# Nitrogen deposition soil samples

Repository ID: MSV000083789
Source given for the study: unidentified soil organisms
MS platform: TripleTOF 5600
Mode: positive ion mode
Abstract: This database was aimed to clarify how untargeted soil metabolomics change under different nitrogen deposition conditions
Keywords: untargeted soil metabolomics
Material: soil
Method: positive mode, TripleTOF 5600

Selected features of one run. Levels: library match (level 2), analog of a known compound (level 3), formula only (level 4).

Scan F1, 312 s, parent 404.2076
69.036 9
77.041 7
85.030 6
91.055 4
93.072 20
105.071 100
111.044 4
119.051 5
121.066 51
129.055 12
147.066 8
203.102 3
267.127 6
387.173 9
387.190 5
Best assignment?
Composition C22H30NO6+; not identified further.
Peak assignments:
- 85.030 C4H5O2+
- 93.072 C7H9+
- 105.071 C8H9+
- 111.044 C6H7O2+
- 121.066 C8H9O+
- 129.055 C6H9O3+
- 147.066 C6H11O4+

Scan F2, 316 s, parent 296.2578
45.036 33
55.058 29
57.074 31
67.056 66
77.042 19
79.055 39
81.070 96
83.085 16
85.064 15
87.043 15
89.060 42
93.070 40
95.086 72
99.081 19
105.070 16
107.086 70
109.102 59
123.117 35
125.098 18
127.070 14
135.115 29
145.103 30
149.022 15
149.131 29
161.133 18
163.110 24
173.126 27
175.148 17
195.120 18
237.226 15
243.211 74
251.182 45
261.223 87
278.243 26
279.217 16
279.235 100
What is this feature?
Composition C18H34NO2+; not identified further.
Peak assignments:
- 67.056 C5H7+
- 79.055 C6H7+
- 81.070 C6H9+
- 83.085 C6H11+
- 85.064 C5H9O+
- 87.043 C4H7O2+
- 93.070 C7H9+
- 95.086 C7H11+
- 99.081 C6H11O+
- 105.070 C8H9+
- 107.086 C8H11+
- 109.102 C8H13+
- 123.117 C9H15+
- 145.103 C11H13+
- 161.133 C12H17+
- 243.211 C18H27+ loss of 2 H2O + NH3
- 261.223 C18H29O+ loss of H2O + NH3
- 279.235 C18H31O2+ loss of NH3

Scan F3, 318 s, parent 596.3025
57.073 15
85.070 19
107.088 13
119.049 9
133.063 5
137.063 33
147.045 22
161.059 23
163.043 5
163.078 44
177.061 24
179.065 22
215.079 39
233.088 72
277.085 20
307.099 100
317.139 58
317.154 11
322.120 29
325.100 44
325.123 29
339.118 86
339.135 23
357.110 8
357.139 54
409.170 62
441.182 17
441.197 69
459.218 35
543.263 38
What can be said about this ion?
No confident match or formula.

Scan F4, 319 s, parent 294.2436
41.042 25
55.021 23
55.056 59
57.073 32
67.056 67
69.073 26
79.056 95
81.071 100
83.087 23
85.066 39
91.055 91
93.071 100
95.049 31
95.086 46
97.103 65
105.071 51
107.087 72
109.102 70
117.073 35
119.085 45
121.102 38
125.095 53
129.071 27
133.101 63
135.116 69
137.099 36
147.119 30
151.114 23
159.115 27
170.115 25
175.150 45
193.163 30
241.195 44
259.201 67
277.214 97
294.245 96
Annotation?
Composition C18H32NO2+; not identified further.
Peak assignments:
- 67.056 C5H7+
- 79.056 C6H7+
- 81.071 C6H9+
- 83.087 C6H11+
- 85.066 C5H9O+
- 91.055 C7H7+
- 93.071 C7H9+
- 95.049 C6H7O+
- 95.086 C7H11+
- 97.103 C7H13+
- 105.071 C8H9+
- 107.087 C8H11+
- 109.102 C8H13+
- 119.085 C9H11+
- 121.102 C9H13+
- 125.095 C8H13O+
- 129.071 C10H9+
- 133.101 C10H13+
- 135.116 C10H15+
- 151.114 C10H15O+
- 241.195 C18H25+ loss of 2 H2O + NH3
- 277.214 C18H29O2+ loss of NH3
- 294.245 C18H32NO2+ (precursor)

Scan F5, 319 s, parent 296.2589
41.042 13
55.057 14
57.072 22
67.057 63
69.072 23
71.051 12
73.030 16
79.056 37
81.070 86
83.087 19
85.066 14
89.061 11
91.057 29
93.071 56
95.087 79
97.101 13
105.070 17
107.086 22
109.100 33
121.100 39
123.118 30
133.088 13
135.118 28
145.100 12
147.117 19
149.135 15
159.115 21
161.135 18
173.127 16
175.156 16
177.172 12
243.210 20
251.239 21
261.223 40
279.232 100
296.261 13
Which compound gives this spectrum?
Composition C18H34NO2+; not identified further.
Peak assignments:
- 71.051 C4H7O+
- 79.056 C6H7+
- 81.070 C6H9+
- 85.066 C5H9O+
- 93.071 C7H9+
- 95.087 C7H11+
- 97.101 C7H13+
- 105.070 C8H9+
- 107.086 C8H11+
- 109.100 C8H13+
- 121.100 C9H13+
- 123.118 C9H15+
- 135.118 C10H15+
- 145.100 C11H13+
- 147.117 C11H15+
- 243.210 C18H27+ loss of 2 H2O + NH3
- 251.239 C17H31O+ loss of CH3NO
- 261.223 C18H29O+ loss of H2O + NH3
- 279.232 C18H31O2+ loss of NH3
- 296.261 C18H34NO2+ (precursor)

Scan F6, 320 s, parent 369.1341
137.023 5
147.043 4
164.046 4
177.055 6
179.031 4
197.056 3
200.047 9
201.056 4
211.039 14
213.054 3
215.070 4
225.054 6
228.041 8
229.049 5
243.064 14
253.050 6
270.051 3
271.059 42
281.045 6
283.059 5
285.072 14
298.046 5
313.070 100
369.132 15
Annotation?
Likely formula C21H20O6 ([M+H]+, ion C21H21O6+).
Candidates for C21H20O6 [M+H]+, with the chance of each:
- Glycycoumarin, COc1c(CC=C(C)C)c(O)cc2oc(=O)c(-c3ccc(O)cc3O)cc12 (0.29)
- Glicoricone, COc1c(CC=C(C)C)c(O)cc(O)c1-c1coc2cc(O)ccc2c1=O (0.08)
- 7-O-Methylluteone, COc1cc2occ(-c3ccc(O)cc3O)c(=O)c2c(O)c1CC=C(C)C (0.06)
- COc1cc(O)c(CC=C(C)C)c(O)c1-c1coc2cc(O)ccc2c1=O (in silico) (0.05)
- COc1cc(-c2coc3c(CC=C(C)C)c(O)ccc3c2=O)c(O)cc1O (in silico) (0.04)
- something else (0.48)
Peak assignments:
- 137.023 C7H5O3+
- 177.055 C10H9O3+
- 211.039 C13H7O3+
- 225.054 C14H9O3+
- 229.049 C13H9O4+
- 243.064 C14H11O4+
- 253.050 C15H9O4+
- 271.059 C15H11O5+ loss of C6H10O
- 281.045 C16H9O5+ loss of C5H12O
- 283.059 C16H11O5+ loss of C5H10O
- 313.070 C17H13O6+ loss of C4H8
- 369.132 C21H21O6+ (precursor)

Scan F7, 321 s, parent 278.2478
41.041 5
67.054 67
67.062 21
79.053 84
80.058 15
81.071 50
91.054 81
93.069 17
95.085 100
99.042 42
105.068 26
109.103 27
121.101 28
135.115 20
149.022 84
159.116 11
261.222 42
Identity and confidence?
Composition C18H32NO+; not identified further.
Peak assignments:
- 67.054 C5H7+
- 81.071 C6H9+
- 91.054 C7H7+
- 93.069 C7H9+
- 95.085 C7H11+
- 109.103 C8H13+
- 121.101 C9H13+
- 261.222 C18H29O+ loss of NH3

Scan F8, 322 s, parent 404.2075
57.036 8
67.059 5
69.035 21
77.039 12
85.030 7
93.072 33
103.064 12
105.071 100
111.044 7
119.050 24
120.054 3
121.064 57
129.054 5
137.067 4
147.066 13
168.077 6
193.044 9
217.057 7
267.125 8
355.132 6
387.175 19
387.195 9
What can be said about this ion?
Likely formula C22H26O6 ([M+NH4]+, ion C22H30NO6+).
Candidates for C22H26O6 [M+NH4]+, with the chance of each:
- Cc1ccc(C2OC3COC(c4ccc(C)cc4)OC3C(C(O)CO)O2)cc1 (0.47)
- Cc1ccc(C2OCC(C(O)C(O)C3COC(c4ccc(C)cc4)O3)O2)cc1 (0.09)
- Cc1ccccc1C1OC2COC(c3ccccc3C)OC2C(C(O)CO)O1 (0.04)
- Cc1ccc(C2OCC(C3OC(c4ccc(C)cc4)OC3C(O)CO)O2)cc1 (0.03)
- something else (0.37)
Peak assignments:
- 69.035 C4H5O+
- 77.039 C6H5+
- 85.030 C4H5O2+
- 105.071 C8H9+
- 111.044 C6H7O2+
- 119.050 C8H7O+
- 121.064 C8H9O+
- 129.054 C6H9O3+
- 147.066 C6H11O4+
- 267.125 C14H19O5+

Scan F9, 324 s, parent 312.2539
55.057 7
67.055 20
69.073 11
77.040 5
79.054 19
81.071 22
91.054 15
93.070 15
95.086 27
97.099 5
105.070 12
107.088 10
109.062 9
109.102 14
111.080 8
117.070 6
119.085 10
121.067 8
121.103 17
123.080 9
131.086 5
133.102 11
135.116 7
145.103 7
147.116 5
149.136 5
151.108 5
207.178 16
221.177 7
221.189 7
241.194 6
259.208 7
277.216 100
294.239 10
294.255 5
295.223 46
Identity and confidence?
Composition C18H34NO3+; not identified further.
Peak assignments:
- 67.055 C5H7+
- 79.054 C6H7+
- 81.071 C6H9+
- 91.054 C7H7+
- 93.070 C7H9+
- 95.086 C7H11+
- 105.070 C8H9+
- 109.102 C8H13+
- 111.080 C7H11O+
- 117.070 C9H9+
- 119.085 C9H11+
- 121.103 C9H13+
- 123.080 C8H11O+
- 131.086 C10H11+
- 133.102 C10H13+
- 135.116 C10H15+
- 145.103 C11H13+
- 147.116 C11H15+
- 221.189 C15H25O+ loss of C3H9NO2
- 241.194 C18H25+ loss of H9NO3
- 259.208 C18H27O+ loss of 2 H2O + NH3
- 277.216 C18H29O2+ loss of H2O + NH3

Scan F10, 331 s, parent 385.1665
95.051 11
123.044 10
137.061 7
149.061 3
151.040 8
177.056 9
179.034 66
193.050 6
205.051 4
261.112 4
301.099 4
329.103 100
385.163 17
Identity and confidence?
Level 3: related to the [M+H]+ ion of isoxanthohumol, COc1cc(O)c(CC=C(C)C)c2c1C(=O)CC(c1ccc(O)cc1)O2, with +CH2O (+30.0106 Da). Formula C22H24O6, [M+H]+. Treat the relationship as a lead only.
Peak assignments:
- 95.051 C6H7O+
- 123.044 C7H7O2+
- 137.061 C8H9O2+
- 149.061 C9H9O2+
- 151.040 C8H7O3+
- 177.056 C10H9O3+
- 179.034 C9H7O4+
- 193.050 C10H9O4+
- 329.103 C18H17O6+ loss of C4H8
- 385.163 C22H25O6+ (precursor)

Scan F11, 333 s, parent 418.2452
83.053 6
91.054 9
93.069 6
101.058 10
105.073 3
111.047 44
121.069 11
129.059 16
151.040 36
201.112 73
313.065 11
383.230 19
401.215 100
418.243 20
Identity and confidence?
Composition C20H36NO8+; not identified further.
Peak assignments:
- 91.054 C7H7+
- 93.069 C7H9+
- 151.040 C8H7O3+
- 201.112 C10H17O4+
- 401.215 C20H33O8+ loss of NH3
- 418.243 C20H36NO8+ (precursor)

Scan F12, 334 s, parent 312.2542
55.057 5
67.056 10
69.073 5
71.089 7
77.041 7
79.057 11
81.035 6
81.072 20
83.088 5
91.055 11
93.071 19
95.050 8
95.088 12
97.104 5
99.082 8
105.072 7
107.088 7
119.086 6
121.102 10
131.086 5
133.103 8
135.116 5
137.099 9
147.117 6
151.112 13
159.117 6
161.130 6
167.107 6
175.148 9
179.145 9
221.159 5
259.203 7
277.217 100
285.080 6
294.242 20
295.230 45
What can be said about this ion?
Composition C18H34NO3+; not identified further.
Peak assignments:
- 67.056 C5H7+
- 81.035 C5H5O+
- 81.072 C6H9+
- 91.055 C7H7+
- 93.071 C7H9+
- 95.050 C6H7O+
- 99.082 C6H11O+
- 119.086 C9H11+
- 121.102 C9H13+
- 131.086 C10H11+
- 133.103 C10H13+
- 135.116 C10H15+
- 147.117 C11H15+
- 151.112 C10H15O+
- 159.117 C12H15+
- 167.107 C10H15O2+
- 179.145 C12H19O+
- 277.217 C18H29O2+ loss of H2O + NH3
- 294.242 C18H32NO2+ loss of H2O
- 295.230 C18H31O3+ loss of NH3

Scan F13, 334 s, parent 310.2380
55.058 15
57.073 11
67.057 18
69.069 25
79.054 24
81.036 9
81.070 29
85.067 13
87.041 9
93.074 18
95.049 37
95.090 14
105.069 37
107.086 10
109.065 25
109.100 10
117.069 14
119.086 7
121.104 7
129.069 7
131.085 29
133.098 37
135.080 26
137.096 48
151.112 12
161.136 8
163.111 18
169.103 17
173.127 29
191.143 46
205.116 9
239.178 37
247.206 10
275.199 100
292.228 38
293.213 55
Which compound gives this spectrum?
Composition C18H32NO3+; not identified further.
Peak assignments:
- 69.069 C5H9+
- 79.054 C6H7+
- 81.070 C6H9+
- 95.049 C6H7O+
- 105.069 C8H9+
- 107.086 C8H11+
- 109.065 C7H9O+
- 117.069 C9H9+
- 119.086 C9H11+
- 129.069 C10H9+
- 131.085 C10H11+
- 135.080 C9H11O+
- 137.096 C9H13O+
- 151.112 C10H15O+
- 163.111 C11H15O+
- 191.143 C13H19O+
- 239.178 C18H23+ loss of H9NO3
- 247.206 C17H27O+ loss of CH5NO2
- 275.199 C18H27O2+ loss of H2O + NH3
- 292.228 C18H30NO2+ loss of H2O
- 293.213 C18H29O3+ loss of NH3

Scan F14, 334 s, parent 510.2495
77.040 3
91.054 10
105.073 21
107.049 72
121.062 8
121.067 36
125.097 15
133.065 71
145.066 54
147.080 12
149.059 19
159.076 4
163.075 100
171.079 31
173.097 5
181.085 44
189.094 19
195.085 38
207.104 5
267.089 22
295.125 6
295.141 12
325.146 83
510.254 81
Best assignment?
Composition C29H36NO7+; not identified further. Likely class: Benzene and substituted derivatives.
Peak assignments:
- 91.054 C7H7+
- 107.049 C7H7O+
- 125.097 C8H13O+
- 133.065 C9H9O+
- 145.066 C10H9O+
- 147.080 C10H11O+
- 149.059 C9H9O2+
- 163.075 C10H11O2+
- 173.097 C12H13O+
- 181.085 C10H13O3+
- 195.085 C7H15O6+
- 207.104 C12H15O3+
- 325.146 C20H21O4+
- 510.254 C29H36NO7+ (precursor)

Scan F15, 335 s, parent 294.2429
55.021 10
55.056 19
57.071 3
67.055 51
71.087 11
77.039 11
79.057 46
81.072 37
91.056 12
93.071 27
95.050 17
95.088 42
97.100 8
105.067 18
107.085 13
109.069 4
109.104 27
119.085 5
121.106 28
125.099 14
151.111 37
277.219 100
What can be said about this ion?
Composition C18H32NO2+; not identified further.
Peak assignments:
- 67.055 C5H7+
- 71.087 C5H11+
- 77.039 C6H5+
- 91.056 C7H7+
- 93.071 C7H9+
- 95.050 C6H7O+
- 97.100 C7H13+
- 107.085 C8H11+
- 119.085 C9H11+
- 151.111 C10H15O+
- 277.219 C18H29O2+ loss of NH3

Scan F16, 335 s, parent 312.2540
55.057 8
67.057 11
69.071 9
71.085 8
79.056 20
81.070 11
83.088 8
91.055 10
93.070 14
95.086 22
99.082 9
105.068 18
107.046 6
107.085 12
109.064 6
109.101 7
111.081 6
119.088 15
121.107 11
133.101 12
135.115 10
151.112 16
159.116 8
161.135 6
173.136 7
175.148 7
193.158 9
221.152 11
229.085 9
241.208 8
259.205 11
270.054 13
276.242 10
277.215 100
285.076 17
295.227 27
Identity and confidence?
Composition C18H34NO3+; not identified further.
Peak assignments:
- 69.071 C5H9+
- 71.085 C5H11+
- 79.056 C6H7+
- 81.070 C6H9+
- 91.055 C7H7+
- 93.070 C7H9+
- 95.086 C7H11+
- 99.082 C6H11O+
- 107.085 C8H11+
- 109.064 C7H9O+
- 109.101 C8H13+
- 111.081 C7H11O+
- 133.101 C10H13+
- 151.112 C10H15O+
- 159.116 C12H15+
- 193.158 C13H21O+
- 259.205 C18H27O+ loss of 2 H2O + NH3
- 277.215 C18H29O2+ loss of H2O + NH3
- 295.227 C18H31O3+ loss of NH3

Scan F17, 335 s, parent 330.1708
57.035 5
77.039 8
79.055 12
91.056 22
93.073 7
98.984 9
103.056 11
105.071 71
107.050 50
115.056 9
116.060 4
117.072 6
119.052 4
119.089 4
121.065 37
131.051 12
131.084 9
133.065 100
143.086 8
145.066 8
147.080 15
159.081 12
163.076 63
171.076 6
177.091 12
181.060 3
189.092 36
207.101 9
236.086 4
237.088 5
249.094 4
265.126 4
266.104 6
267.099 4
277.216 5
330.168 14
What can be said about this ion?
[M+NH4]+ of C19H20O4. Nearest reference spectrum 2,2`-{Methylenebis[(4,1-phenylene)oxymethylene]}bis(oxirane), c1cc(OCC2CO2)ccc1Cc1ccc(OCC2CO2)cc1; the fit is partial, so an isomer is as likely.
Peak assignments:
- 77.039 C6H5+
- 79.055 C6H7+
- 91.056 C7H7+
- 103.056 C8H7+
- 107.050 C7H7O+
- 117.072 C9H9+
- 121.065 C8H9O+
- 133.065 C9H9O+
- 143.086 C11H11+
- 145.066 C10H9O+
- 147.080 C10H11O+
- 159.081 C11H11O+
- 163.076 C10H11O2+
- 189.092 C12H13O2+
- 249.094 C17H13O2+ loss of C2H11NO2
- 330.168 C19H24NO4+ (precursor)

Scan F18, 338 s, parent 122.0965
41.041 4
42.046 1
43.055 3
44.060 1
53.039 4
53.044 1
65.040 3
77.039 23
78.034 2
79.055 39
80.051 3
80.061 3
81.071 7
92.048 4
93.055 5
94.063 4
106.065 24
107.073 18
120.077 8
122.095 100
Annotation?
Likely formula C8H11N ([M+H]+, ion C8H12N+). Likely class: Pyridines and derivatives.
Candidates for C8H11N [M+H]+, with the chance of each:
- 2,4,6-Trimethylpyridine, Cc1cc(C)nc(C)c1 (0.39)
- 2,3,6-trimethylpyridine, Cc1ccc(C)c(C)n1 (0.06)
- something else (0.55)
Peak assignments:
- 43.055 C3H7+ loss of C5H5N
- 53.039 C4H5+ loss of C4H7N
- 65.040 C5H5+ loss of C3H7N
- 77.039 C6H5+ loss of C2H7N
- 78.034 C5H4N+ loss of C3H8
- 79.055 C6H7+ loss of C2H5N
- 80.051 C5H6N+ loss of C3H6
- 81.071 C6H9+ loss of C2H3N
- 106.065 C7H8N+ loss of CH4
- 122.095 C8H12N+ (precursor)
